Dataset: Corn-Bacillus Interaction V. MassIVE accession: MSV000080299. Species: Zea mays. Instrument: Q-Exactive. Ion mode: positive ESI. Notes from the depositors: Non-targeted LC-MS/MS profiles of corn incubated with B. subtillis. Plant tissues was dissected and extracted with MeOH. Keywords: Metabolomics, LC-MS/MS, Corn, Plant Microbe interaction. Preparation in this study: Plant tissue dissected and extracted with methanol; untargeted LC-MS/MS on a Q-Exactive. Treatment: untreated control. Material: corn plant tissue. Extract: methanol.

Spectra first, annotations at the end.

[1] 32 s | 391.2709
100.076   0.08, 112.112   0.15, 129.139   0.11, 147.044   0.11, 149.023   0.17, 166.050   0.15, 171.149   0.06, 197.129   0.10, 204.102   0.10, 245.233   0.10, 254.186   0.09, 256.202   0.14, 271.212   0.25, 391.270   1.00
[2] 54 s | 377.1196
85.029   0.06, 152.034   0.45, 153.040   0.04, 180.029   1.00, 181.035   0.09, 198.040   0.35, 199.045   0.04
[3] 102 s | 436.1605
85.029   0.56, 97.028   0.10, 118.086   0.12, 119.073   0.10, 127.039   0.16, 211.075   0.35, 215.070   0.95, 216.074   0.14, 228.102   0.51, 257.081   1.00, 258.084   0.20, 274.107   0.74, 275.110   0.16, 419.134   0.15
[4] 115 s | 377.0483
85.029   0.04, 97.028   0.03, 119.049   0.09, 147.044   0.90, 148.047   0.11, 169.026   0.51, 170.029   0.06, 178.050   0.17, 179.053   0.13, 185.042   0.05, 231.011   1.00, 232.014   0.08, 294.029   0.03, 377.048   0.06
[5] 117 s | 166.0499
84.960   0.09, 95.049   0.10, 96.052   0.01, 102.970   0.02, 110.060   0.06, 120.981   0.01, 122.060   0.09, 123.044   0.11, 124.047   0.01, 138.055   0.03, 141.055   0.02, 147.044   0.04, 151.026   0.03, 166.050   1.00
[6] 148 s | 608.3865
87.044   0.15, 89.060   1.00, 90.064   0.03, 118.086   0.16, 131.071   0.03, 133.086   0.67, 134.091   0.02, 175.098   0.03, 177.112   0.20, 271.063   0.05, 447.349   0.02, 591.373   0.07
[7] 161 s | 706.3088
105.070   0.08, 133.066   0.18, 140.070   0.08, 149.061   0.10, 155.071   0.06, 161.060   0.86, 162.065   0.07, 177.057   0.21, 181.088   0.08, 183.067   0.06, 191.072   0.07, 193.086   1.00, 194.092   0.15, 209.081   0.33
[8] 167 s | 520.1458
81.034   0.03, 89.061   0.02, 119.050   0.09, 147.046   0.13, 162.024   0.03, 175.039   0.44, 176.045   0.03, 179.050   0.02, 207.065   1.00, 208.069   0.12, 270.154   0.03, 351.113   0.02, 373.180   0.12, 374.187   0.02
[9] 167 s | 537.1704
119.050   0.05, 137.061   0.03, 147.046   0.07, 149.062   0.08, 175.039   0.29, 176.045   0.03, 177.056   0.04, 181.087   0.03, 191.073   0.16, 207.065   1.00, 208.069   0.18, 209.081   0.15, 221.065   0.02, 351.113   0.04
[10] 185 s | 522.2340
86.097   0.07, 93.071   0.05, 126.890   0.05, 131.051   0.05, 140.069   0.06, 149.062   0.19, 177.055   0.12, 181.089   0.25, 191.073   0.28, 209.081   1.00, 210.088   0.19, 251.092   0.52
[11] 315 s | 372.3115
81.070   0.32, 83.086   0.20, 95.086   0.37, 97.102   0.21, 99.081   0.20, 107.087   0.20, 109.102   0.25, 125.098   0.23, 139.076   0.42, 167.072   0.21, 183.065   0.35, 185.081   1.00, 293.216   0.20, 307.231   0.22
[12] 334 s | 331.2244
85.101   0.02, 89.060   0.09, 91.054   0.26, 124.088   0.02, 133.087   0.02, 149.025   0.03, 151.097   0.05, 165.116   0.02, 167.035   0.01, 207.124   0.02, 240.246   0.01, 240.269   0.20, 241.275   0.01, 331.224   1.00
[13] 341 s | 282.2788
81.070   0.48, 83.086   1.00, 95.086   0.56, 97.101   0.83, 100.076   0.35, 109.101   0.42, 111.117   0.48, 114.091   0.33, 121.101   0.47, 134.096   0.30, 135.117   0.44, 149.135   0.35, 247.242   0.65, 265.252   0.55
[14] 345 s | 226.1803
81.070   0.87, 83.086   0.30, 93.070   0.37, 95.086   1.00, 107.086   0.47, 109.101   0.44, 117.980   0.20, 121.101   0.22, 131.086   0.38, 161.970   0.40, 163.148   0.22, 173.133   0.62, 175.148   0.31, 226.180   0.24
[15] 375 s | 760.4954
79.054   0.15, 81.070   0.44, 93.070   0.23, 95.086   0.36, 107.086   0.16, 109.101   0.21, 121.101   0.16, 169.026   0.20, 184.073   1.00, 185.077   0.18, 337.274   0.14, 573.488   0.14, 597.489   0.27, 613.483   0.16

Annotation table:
1 (391.2709): Ion formula probably C21H35N4O3+.
Annotated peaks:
391.270 C21H35N4O3+ (precursor)
271.212 C13H27N4O2+
256.202 C13H26N3O2+
254.186 C13H24N3O2+
245.233 C12H29N4O+
204.102 C12H14NO2+
197.129 C10H17N2O2+
171.149 C9H19N2O+
166.050 C8H8NO3+
149.023 C8H5O3+
147.044 C9H7O2+
129.139 C7H17N2+
112.112 C7H14N+
100.076 C5H10NO+
2 (377.1196): C14H21N2O10+; most likely C14H17NO10 as [M+NH4]+. No structure assigned.
Annotated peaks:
198.040 C8H8NO5+
180.029 C8H6NO4+
152.034 C7H6NO3+
85.029 C4H5O2+
Structure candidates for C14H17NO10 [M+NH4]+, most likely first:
TRIBOA-glucoside, O=C1C(OC2OC(CO)C(O)C(O)C2O)Oc2cc(O)ccc2N1O 0.38
Triglochinin, N#CC(OC1OC(CO)C(O)C(O)C1O)=C(C=CC(=O)O)CC(=O)O 0.03
none of these 0.59
3 (436.1605): C21H26NO9+; most likely C21H25NO9 as [M+H]+. No structure assigned. Confidence 0.97.
Annotated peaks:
419.134 C21H23O9+ loss of NH3
274.107 C15H16NO4+
257.081 C15H13O4+
228.102 C14H14NO2+
215.070 C13H11O3+
211.075 C14H11O2+
127.039 C6H7O3+
118.086 C5H12NO2+
97.028 C5H5O2+
85.029 C4H5O2+
Structure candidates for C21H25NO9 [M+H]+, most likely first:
NC(Cc1ccc(Oc2ccc(OC3OC(CO)C(O)C(O)C3O)cc2)cc1)C(=O)O (in silico) 0.15
none of these 0.85
4 (377.0483): C15H14NaO10+; most likely C15H14O10 as [M+Na]+. No structure assigned. Confidence 1.00.
Annotated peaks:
377.048 C15H14NaO10+ (precursor)
231.011 C6H8NaO8+
169.026 C9H6NaO2+
147.044 C9H7O2+
119.049 C8H7O+
Structure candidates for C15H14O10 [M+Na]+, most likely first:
O=C(O)CC(O)(C(=O)O)C(OC(=O)C=Cc1ccc(O)cc1)C(=O)O 0.44
none of these 0.56
5 (166.0499): Composition C8H8NO3+; not identified further. Class: Benzoxazoles. Possibly formed in the source.
Annotated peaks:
166.050 C8H8NO3+ (precursor)
151.026 C7H5NO3+•
138.055 C7H8NO2+ loss of CO
123.044 C7H7O2+ loss of HNCO
122.060 C7H8NO+ loss of CO2
110.060 C6H8NO+ loss of C2O2
95.049 C6H7O+ loss of C2HNO2
6 (608.3865): Composition C26H58NO14+; not identified further. Class: Organooxygen compounds. Confidence 0.99.
Annotated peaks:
177.112 C8H17O4+
133.086 C6H13O3+
89.060 C4H9O2+
87.044 C4H7O2+
7 (706.3088): Composition C35H48NO14+; not identified further. Confidence 0.99.
Annotated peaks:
209.081 C11H13O4+
193.086 C11H13O3+
177.057 C13H7N+•
161.060 C10H9O2+
155.071 C8H11O3+
105.070 C8H9+
8 (520.1458): Composition C24H26NO12+; not identified further. Confidence 0.97.
Annotated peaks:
207.065 C11H11O4+
175.039 C10H7O3+
9 (537.1704): Composition C24H29N2O12+; not identified further.
Annotated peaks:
209.081 C11H13O4+
207.065 C11H11O4+
191.073 C14H9N+•
177.056 C10H9O3+
175.039 C10H7O3+
119.050 C8H7O+
10 (522.2340): Composition C26H36NO10+; not identified further. Confidence 0.99.
Annotated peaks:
251.092 C13H15O5+
210.088 C11H14O4+•
209.081 C11H13O4+
191.073 C14H9N+•
181.089 C13H11N+•
177.055 C10H9O3+
93.071 C7H9+
11 (372.3115): Composition C21H42NO4+; not identified further.
Annotated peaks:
185.081 C9H13O4+
139.076 C8H11O2+
97.102 C7H13+
95.086 C7H11+
83.086 C6H11+
81.070 C6H9+
12 (331.2244): Composition C19H32NaO3+; not identified further. Class: Fatty Acyls. This ion alone may not settle the call.
Annotated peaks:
331.224 C19H32NaO3+ (precursor)
91.054 C7H7+
85.101 C6H13+
13 (282.2788): [M+H]+ of FA 18:1 amide, C18H35NO; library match, given at the level the spectrum supports. Class: fatty acid amide.
Annotated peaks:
265.252 C18H33O+ loss of NH3
247.242 C18H31+ loss of H2O + NH3
135.117 C10H15+
121.101 C9H13+
114.091 C6H12NO+
111.117 C8H15+
109.101 C8H13+
100.076 C5H10NO+
97.101 C7H13+
95.086 C7H11+
83.086 C6H11+
81.070 C6H9+
14 (226.1803): Composition C13H24NO2+; not identified further.
Annotated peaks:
226.180 C13H24NO2+ (precursor)
173.133 C13H17+ loss of 2 H2O + NH3
163.148 C12H19+ loss of CH5NO2
131.086 C10H11+ loss of C3H13NO2
121.101 C9H13+
109.101 C8H13+
107.086 C8H11+
95.086 C7H11+
93.070 C7H9+
83.086 C6H11+
81.070 C6H9+
15 (760.4954): Level 4: C43H71NO8P+.
Annotated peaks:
613.483 C39H65O5+
597.489 C39H65O4+
573.488 C37H65O4+
337.274 C21H37O3+
184.073 C5H15NO4P+
169.026 C4H10O5P+
121.101 C9H13+
109.101 C8H13+
107.086 C8H11+
95.086 C7H11+
93.070 C7H9+
81.070 C6H9+
79.054 C6H7+
